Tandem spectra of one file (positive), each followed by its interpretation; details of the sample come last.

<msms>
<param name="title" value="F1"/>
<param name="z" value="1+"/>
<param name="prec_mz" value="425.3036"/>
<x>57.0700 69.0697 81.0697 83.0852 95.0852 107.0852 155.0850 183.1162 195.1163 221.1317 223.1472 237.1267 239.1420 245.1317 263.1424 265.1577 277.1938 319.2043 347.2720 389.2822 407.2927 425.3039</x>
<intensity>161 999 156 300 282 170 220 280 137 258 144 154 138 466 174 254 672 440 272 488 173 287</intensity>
<annotation>"C4H9+" "C5H9+" "C6H9+" "C6H11+" "C7H11+" "C8H11+" "C12H11+" "C14H15+" "C15H15+" "C17H17+" "C17H19+" "C17H17O+" "C17H19O+" "" "" "C19H21O+" "C21H25+" "" "C26H35+ loss of C2H6O3" "C28H37O+ loss of 2 H2O" "C28H39O2+ loss of H2O" "C28H41O3+ precursor"</annotation>
</msms>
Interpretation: Composition C28H41O3+; not identified further. Estimated probability 0.97. Elutes at 7.7 min.

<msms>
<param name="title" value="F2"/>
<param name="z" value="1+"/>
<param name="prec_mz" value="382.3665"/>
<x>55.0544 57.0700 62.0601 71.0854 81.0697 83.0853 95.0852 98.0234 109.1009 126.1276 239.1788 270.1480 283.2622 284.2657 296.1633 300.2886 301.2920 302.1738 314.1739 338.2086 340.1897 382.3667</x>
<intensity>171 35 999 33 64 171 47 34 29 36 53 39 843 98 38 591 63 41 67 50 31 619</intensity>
<annotation>"C4H7+" "" "C2H8NO+" "" "C6H9+" "C6H11+" "C7H11+" "" "" "" "" "" "C18H35O2+ loss of C6H13N" "" "" "C18H38NO2+ loss of C6H10" "" "" "" "" "" "C24H48NO2+ precursor"</annotation>
</msms>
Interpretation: Fragments are those of a N-acylethanolamine. Mass fits NAE 22:1, C24H47NO2, as [M+H]+. Elutes at 7.7 min.

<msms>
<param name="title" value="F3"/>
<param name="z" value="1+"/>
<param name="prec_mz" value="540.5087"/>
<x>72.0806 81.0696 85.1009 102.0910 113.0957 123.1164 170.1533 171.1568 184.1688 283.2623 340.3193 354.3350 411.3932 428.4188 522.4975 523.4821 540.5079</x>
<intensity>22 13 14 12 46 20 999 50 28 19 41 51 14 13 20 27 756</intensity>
<annotation>"" "" "" "" "C7H13O+" "" "C10H20NO+" "" "" "" "C21H42NO2+" "C22H44NO2+" "" "" "" "" "C32H66N3O3+ precursor"</annotation>
</msms>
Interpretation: Ion formula probably C32H66N3O3+. Estimated probability 0.61. Elutes at 7.7 min.

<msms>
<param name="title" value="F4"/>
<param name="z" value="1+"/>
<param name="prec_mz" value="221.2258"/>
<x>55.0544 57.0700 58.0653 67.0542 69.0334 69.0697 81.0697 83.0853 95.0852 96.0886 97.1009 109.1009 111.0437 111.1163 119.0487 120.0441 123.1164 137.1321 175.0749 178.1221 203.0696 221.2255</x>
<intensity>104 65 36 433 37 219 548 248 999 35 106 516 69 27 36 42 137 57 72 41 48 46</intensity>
<annotation>"C4H7+" "C4H9+" "" "C5H7+" "" "C5H9+" "C6H9+" "C6H11+" "C7H11+" "" "C7H13+" "C8H13+" "" "" "" "" "C9H15+ loss of C7H14" "C10H17+ loss of C6H12" "" "" "" "C16H29+ precursor"</annotation>
</msms>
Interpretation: Composition C16H29+; not identified further. Estimated probability 1.00. Elutes at 7.7 min.

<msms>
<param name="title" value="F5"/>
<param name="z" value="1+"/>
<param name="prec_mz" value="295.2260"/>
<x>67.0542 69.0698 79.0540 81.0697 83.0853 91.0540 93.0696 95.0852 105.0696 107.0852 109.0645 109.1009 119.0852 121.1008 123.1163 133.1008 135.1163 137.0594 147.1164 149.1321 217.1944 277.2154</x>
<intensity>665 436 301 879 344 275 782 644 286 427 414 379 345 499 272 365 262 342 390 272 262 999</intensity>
<annotation>"C5H7+" "C5H9+" "C6H7+" "C6H9+" "C6H11+" "C7H7+" "C7H9+" "C7H11+" "C8H9+" "C8H11+" "C7H9O+" "C8H13+" "C9H11+" "" "C9H15+" "C10H13+" "C10H15+" "C8H9O2+" "C11H15+" "C11H17+" "C16H25+ loss of C2H6O3" "C18H29O2+ loss of H2O"</annotation>
</msms>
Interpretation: Composition C18H31O3+; not identified further. Estimated probability 1.00. Elutes at 7.7 min.

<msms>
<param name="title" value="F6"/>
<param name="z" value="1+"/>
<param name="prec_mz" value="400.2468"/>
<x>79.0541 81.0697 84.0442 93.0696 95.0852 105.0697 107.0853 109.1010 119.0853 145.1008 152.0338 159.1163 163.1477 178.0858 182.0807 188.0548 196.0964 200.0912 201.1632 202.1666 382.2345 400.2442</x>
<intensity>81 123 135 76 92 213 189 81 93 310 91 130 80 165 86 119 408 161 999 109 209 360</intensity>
<annotation>"C6H7+" "C6H9+" "C4H6NO+" "C7H9+" "C7H11+" "C8H9+" "C8H11+" "C8H13+" "C9H11+" "C11H13+" "C7H6NO3+" "C12H15+" "C12H19+" "C10H12NO2+" "C9H12NO3+" "" "C10H14NO3+" "" "C15H21+" "" "" "C24H34NO4+ precursor"</annotation>
</msms>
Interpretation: Tentative: Altersetin (C24H33NO4, [M+H]+), CC=CC=CC1C=CC2CC(C)CCC2C1(C)C(O)=C1C(=O)C(C(C)O)N=C1O, or a close isomer. The isomer CC=CC=CC1C=CC2CC(C)CCC2C1(C)C(=O)c1c(O)[nH]c(C(C)O)c1O fits about as well. Elutes at 7.7 min.

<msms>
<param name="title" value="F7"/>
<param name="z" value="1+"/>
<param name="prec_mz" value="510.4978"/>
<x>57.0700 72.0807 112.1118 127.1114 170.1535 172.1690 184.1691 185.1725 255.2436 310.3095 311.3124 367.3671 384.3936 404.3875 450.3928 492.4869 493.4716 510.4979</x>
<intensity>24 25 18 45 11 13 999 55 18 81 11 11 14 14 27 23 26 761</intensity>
<annotation>"" "" "" "C8H15O+" "" "" "C11H22NO+" "" "" "C20H40NO+" "" "" "" "" "" "" "" "C31H64N3O2+ precursor"</annotation>
</msms>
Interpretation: Ion C31H64N3O2+, likely [M+H]+ of C31H63N3O2; structure open. Likely class: Fatty Acyls. Estimated probability 0.98. Elutes at 7.7 min.
Candidates for C31H63N3O2 [M+H]+, with the chance of each: CCCCCCCCCCCCCCCC(=O)NCCCCNCCCNC(=O)CCCCCCC (in silico) (0.20); something else (0.80)

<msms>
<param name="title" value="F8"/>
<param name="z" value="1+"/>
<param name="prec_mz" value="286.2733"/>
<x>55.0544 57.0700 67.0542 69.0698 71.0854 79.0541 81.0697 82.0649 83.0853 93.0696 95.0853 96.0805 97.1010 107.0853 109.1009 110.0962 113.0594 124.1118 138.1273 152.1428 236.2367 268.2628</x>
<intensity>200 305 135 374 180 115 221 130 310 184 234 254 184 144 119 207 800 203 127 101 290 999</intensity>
<annotation>"C4H7+" "C4H9+" "C5H7+" "C5H9+" "C5H11+" "C6H7+" "C6H9+" "C5H8N+" "C6H11+" "C7H9+" "C7H11+" "C6H10N+" "C7H13+" "C8H11+" "C8H13+" "C7H12N+" "C6H9O2+" "C8H14N+" "C9H16N+" "C10H18N+" "C16H30N+ loss of CH6O2" "C17H34NO+ loss of H2O"</annotation>
</msms>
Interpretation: Ion C17H36NO2+, likely [M+H]+ of C17H35NO2; structure open. Estimated probability 0.89. Elutes at 7.7 min.

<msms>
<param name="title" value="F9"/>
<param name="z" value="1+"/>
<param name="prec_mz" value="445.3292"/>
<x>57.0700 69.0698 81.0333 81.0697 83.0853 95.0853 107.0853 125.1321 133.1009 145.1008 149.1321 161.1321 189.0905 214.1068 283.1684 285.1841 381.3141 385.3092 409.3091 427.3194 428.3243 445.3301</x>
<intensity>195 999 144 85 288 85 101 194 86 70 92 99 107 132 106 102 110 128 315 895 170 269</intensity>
<annotation>"C4H9+" "C5H9+" "C5H5O+" "C6H9+" "C6H11+" "C7H11+" "C8H11+" "C9H17+" "C10H13+" "C11H13+" "C11H17+" "C12H17+" "C12H13O2+" "" "" "C19H25O2+" "C27H41O+ loss of CH2O2 + H2O" "C26H41O2+ loss of C2H4O2" "C28H41O2+ loss of 2 H2O" "C28H43O3+ loss of H2O" "" "C28H45O4+ precursor"</annotation>
</msms>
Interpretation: Composition C28H45O4+; not identified further. Estimated probability 1.00. Elutes at 7.7 min.

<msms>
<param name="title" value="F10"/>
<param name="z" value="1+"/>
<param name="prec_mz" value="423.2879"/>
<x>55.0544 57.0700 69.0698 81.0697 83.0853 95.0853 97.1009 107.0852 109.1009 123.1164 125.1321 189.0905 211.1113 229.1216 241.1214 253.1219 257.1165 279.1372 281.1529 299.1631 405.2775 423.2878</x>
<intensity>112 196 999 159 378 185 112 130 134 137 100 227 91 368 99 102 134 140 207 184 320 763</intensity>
<annotation>"C4H7+" "C4H9+" "C5H9+" "C6H9+" "C6H11+" "C7H11+" "C7H13+" "C8H11+" "C8H13+" "C9H15+" "C9H17+" "C12H13O2+" "C15H15O+" "C15H17O2+" "C16H17O2+" "C17H17O2+" "C16H17O3+" "C19H19O2+" "C19H21O2+" "C19H23O3+" "C28H37O2+ loss of H2O" "C28H39O3+ precursor"</annotation>
</msms>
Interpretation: Composition C28H39O3+; not identified further. Estimated probability 1.00. Elutes at 7.8 min.

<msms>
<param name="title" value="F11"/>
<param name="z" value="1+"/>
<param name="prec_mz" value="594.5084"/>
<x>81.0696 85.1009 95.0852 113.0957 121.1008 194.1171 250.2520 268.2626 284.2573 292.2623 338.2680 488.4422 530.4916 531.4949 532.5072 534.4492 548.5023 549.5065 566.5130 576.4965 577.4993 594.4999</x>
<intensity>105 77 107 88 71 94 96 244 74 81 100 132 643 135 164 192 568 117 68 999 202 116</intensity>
<annotation>"C6H9+" "C6H13+" "C7H11+" "C7H13O+" "" "C11H16NO2+" "C17H32N+" "C17H34NO+" "C17H34NO2+" "C19H34NO+" "C20H36NO3+" "" "C35H64NO2+ loss of CH2O2 + H2O" "" "C35H66NO2+ loss of CH2O3" "C33H60NO4+ loss of C3H8O" "C35H66NO3+ loss of CH2O2" "" "C35H68NO4+ loss of CO" "C36H66NO4+ loss of H2O" "" ""</annotation>
</msms>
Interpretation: Ion formula probably C36H68NO5+. Estimated probability 0.51. Elutes at 7.8 min.

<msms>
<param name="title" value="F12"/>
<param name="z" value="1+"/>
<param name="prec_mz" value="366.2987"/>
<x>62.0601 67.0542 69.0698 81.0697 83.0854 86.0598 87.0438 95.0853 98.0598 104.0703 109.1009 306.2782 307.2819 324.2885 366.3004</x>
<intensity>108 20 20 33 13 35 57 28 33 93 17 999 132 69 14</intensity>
<annotation>"C2H8NO+" "" "" "" "" "" "C4H7O2+" "" "" "C4H10NO2+" "" "C20H36NO+ loss of C2H4O2" "" "C20H38NO2+ loss of C2H2O" "C22H40NO3+ precursor"</annotation>
</msms>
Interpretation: Ion C22H40NO3+, likely [M+H]+ of C22H39NO3; structure open. Likely class: Fatty Acyls. Estimated probability 0.84. Elutes at 7.8 min.
Candidates for C22H39NO3 [M+H]+, with the chance of each: CCCCCC=CCC=CCCCCCCCC(=O)NCCOC(C)=O (in silico) (0.22); something else (0.78)

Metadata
Source: Alternaria
Acquired on: Q Exactive
Study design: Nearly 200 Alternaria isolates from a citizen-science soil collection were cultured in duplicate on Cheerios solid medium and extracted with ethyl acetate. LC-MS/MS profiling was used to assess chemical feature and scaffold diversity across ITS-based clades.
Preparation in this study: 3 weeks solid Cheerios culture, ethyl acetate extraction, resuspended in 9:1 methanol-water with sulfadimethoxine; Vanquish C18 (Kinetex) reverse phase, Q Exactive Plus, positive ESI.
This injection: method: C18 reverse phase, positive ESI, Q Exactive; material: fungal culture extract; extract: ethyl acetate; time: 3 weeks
Title: Chemical and Genetic Fungal Diversity
